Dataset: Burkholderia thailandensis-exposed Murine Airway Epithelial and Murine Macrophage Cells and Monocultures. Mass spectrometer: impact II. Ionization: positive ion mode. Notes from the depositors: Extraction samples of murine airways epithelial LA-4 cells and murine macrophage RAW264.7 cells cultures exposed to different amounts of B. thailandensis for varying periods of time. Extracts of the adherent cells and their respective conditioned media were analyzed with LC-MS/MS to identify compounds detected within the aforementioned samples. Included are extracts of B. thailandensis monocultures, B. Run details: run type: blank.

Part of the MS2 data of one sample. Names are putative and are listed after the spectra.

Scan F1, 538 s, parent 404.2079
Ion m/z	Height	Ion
69.0341	5	C4H5O+
85.0292	5	C4H5O2+
93.0707	15	C7H9+
105.0707	100	C8H9+
121.0656	50	C8H9O+
129.0553	5	C6H9O3+
267.1235	11	C14H19O5+ loss of C8H11NO
387.1804	15	C22H27O6+ loss of NH3
Scan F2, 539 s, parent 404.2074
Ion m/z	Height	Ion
69.0343	6	C4H5O+
83.0496	5	C5H7O+
93.0706	18	C7H9+
105.0707	100	C8H9+
121.0656	55	C8H9O+
129.0553	7	C6H9O3+
267.1233	11	C14H19O5+ loss of C8H11NO
387.1808	15	C22H27O6+ loss of NH3
Scan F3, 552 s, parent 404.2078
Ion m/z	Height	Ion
69.0341	5	C4H5O+
77.0391	2
85.0292	4	C4H5O2+
93.0707	16	C7H9+
99.0450	2
105.0704	100	C8H9+
121.0653	55	C8H9O+
129.0552	7	C6H9O3+
267.1234	11	C14H19O5+ loss of C8H11NO
387.1801	15	C22H27O6+ loss of NH3
Scan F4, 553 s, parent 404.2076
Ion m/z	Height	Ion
69.0340	5	C4H5O+
77.0391	2
85.0293	4	C4H5O2+
93.0706	15	C7H9+
105.0706	100	C8H9+
121.0655	50	C8H9O+
147.0656	6	C6H11O4+
267.1229	10	C14H19O5+ loss of C8H11NO
387.1807	14	C22H27O6+ loss of NH3
Scan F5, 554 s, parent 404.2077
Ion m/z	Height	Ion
69.0343	5	C4H5O+
79.0553	2
83.0497	4	C5H7O+
93.0705	18	C7H9+
99.0448	1
105.0706	100	C8H9+
121.0654	58	C8H9O+
267.1234	11	C14H19O5+ loss of C8H11NO
387.1799	14	C22H27O6+ loss of NH3
Scan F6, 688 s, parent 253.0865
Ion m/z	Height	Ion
81.0706	5
165.0702	18	C13H9+ loss of C3H4O3
178.0782	10
194.0721	100
207.0802	45	C15H11O+ loss of CH2O2
253.0874	6	precursor
Scan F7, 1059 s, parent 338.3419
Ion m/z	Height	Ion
69.0702	7	C5H9+
81.0702	8	C6H9+
83.0860	22	C6H11+
95.0857	12	C7H11+
97.1016	16	C7H13+
100.0757	7	C5H10NO+
111.1172	6	C8H15+
121.1021	6	C9H13+
321.3156	16	C22H41O+ loss of NH3
338.3413	100	precursor
Scan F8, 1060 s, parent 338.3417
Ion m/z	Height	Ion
69.0702	6	C5H9+
81.0702	6	C6H9+
83.0858	14	C6H11+
93.0700	5	C7H9+
95.0859	8	C7H11+
97.1014	12	C7H13+
100.0759	6	C5H10NO+
303.3042	8	C22H39+ loss of H2O + NH3
321.3146	19	C22H41O+ loss of NH3
338.3412	100	precursor
Scan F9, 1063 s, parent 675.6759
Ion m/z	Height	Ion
83.0860	7	C6H11+
95.0860	5	C7H11+
97.1017	8	C7H13+
111.1172	5	C8H15+
114.0919	5	C6H12NO+
135.1172	5	C10H15+
303.3050	7	C22H39+
321.3157	11	C22H41O+
338.3424	100	C22H44NO+
339.3451	31
Scan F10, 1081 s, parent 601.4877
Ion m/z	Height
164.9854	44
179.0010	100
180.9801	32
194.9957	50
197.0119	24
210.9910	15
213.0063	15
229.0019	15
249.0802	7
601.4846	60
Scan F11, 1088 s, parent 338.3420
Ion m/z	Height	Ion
81.0703	8	C6H9+
83.0862	20	C6H11+
95.0857	11	C7H11+
97.1016	15	C7H13+
100.0765	9	C5H10NO+
107.0858	7	C8H11+
121.1011	9	C9H13+
303.3043	8	C22H39+ loss of H2O + NH3
321.3145	23	C22H41O+ loss of NH3
338.3414	100	precursor
Scan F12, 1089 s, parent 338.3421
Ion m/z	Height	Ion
69.0702	7	C5H9+
81.0706	8	C6H9+
83.0860	19	C6H11+
95.0860	11	C7H11+
97.1019	16	C7H13+
107.0862	5	C8H11+
111.0805	6	C7H11O+
121.1015	6	C9H13+
321.3158	19	C22H41O+ loss of NH3
338.3417	100	precursor
Scan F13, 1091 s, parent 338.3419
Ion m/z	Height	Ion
69.0701	7	C5H9+
83.0860	17	C6H11+
95.0859	10	C7H11+
97.1016	14	C7H13+
111.1170	6	C8H15+
121.1012	6	C9H13+
135.1173	7	C10H15+
149.1330	4	C11H17+ loss of C11H27NO
321.3145	18	C22H41O+ loss of NH3
338.3416	100	precursor

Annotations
F1 (404.2079): C22H30NO6+; most likely C22H26O6 as [M+NH4]+. No structure assigned. Estimated probability 0.95.
Candidates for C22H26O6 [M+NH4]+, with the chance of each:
  Cc1ccc(C2OC3COC(c4ccc(C)cc4)OC3C(C(O)CO)O2)cc1, p=0.47
  Cc1ccc(C2OCC(C(O)C(O)C3COC(c4ccc(C)cc4)O3)O2)cc1, p=0.09
  Cc1ccccc1C1OC2COC(c3ccccc3C)OC2C(C(O)CO)O1, p=0.04
  Cc1ccc(C2OCC(C3OC(c4ccc(C)cc4)OC3C(O)CO)O2)cc1, p=0.03
  none of these, p=0.37
F2 (404.2074): C22H30NO6+; most likely C22H26O6 as [M+NH4]+. No structure assigned.
Candidates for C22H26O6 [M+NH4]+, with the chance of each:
  Cc1ccc(C2OC3COC(c4ccc(C)cc4)OC3C(C(O)CO)O2)cc1, p=0.47
  Cc1ccc(C2OCC(C(O)C(O)C3COC(c4ccc(C)cc4)O3)O2)cc1, p=0.09
  Cc1ccccc1C1OC2COC(c3ccccc3C)OC2C(C(O)CO)O1, p=0.04
  Cc1ccc(C2OCC(C3OC(c4ccc(C)cc4)OC3C(O)CO)O2)cc1, p=0.03
  none of these, p=0.37
F3 (404.2078): C22H30NO6+; most likely C22H26O6 as [M+NH4]+. No structure assigned. Estimated probability 0.95.
Candidates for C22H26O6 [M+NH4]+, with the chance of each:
  Cc1ccc(C2OC3COC(c4ccc(C)cc4)OC3C(C(O)CO)O2)cc1, p=0.47
  Cc1ccc(C2OCC(C(O)C(O)C3COC(c4ccc(C)cc4)O3)O2)cc1, p=0.09
  Cc1ccccc1C1OC2COC(c3ccccc3C)OC2C(C(O)CO)O1, p=0.04
  Cc1ccc(C2OCC(C3OC(c4ccc(C)cc4)OC3C(O)CO)O2)cc1, p=0.03
  none of these, p=0.37
F4 (404.2076): C22H30NO6+; most likely C22H26O6 as [M+NH4]+. No structure assigned. Estimated probability 0.95.
Candidates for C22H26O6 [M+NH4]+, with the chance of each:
  Cc1ccc(C2OC3COC(c4ccc(C)cc4)OC3C(C(O)CO)O2)cc1, p=0.47
  Cc1ccc(C2OCC(C(O)C(O)C3COC(c4ccc(C)cc4)O3)O2)cc1, p=0.09
  Cc1ccccc1C1OC2COC(c3ccccc3C)OC2C(C(O)CO)O1, p=0.04
  Cc1ccc(C2OCC(C3OC(c4ccc(C)cc4)OC3C(O)CO)O2)cc1, p=0.03
  none of these, p=0.37
F5 (404.2077): C22H30NO6+; most likely C22H26O6 as [M+NH4]+. No structure assigned. Estimated probability 0.94.
Candidates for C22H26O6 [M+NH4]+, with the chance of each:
  Cc1ccc(C2OC3COC(c4ccc(C)cc4)OC3C(C(O)CO)O2)cc1, p=0.47
  Cc1ccc(C2OCC(C(O)C(O)C3COC(c4ccc(C)cc4)O3)O2)cc1, p=0.09
  Cc1ccccc1C1OC2COC(c3ccccc3C)OC2C(C(O)CO)O1, p=0.04
  Cc1ccc(C2OCC(C3OC(c4ccc(C)cc4)OC3C(O)CO)O2)cc1, p=0.03
  none of these, p=0.37
F6 (253.0865): The ion is C16H13O3+.
F7 (338.3419): Level 3: C22H43NO | [M+H]+ | FA 22:1 amide or isomer. Class: fatty acid amide.
F8 (338.3417): The ion is C22H44NO+. Class: Fatty Acyls.
F9 (675.6759): The ion is C44H87N2O2+. Class: Fatty Acyls.
F10 (601.4877): Unassigned.
F11 (338.3420): Level 3: C22H43NO | [M+H]+ | FA 22:1 amide or isomer. (fatty acid amide)
F12 (338.3421): Tentative: FA 22:1 amide (C22H43NO, [M+H]+). Double-bond position and branching are not determined. Compound class: fatty acid amide.
F13 (338.3419): Tentative: FA 22:1 amide (C22H43NO, [M+H]+). (fatty acid amide)
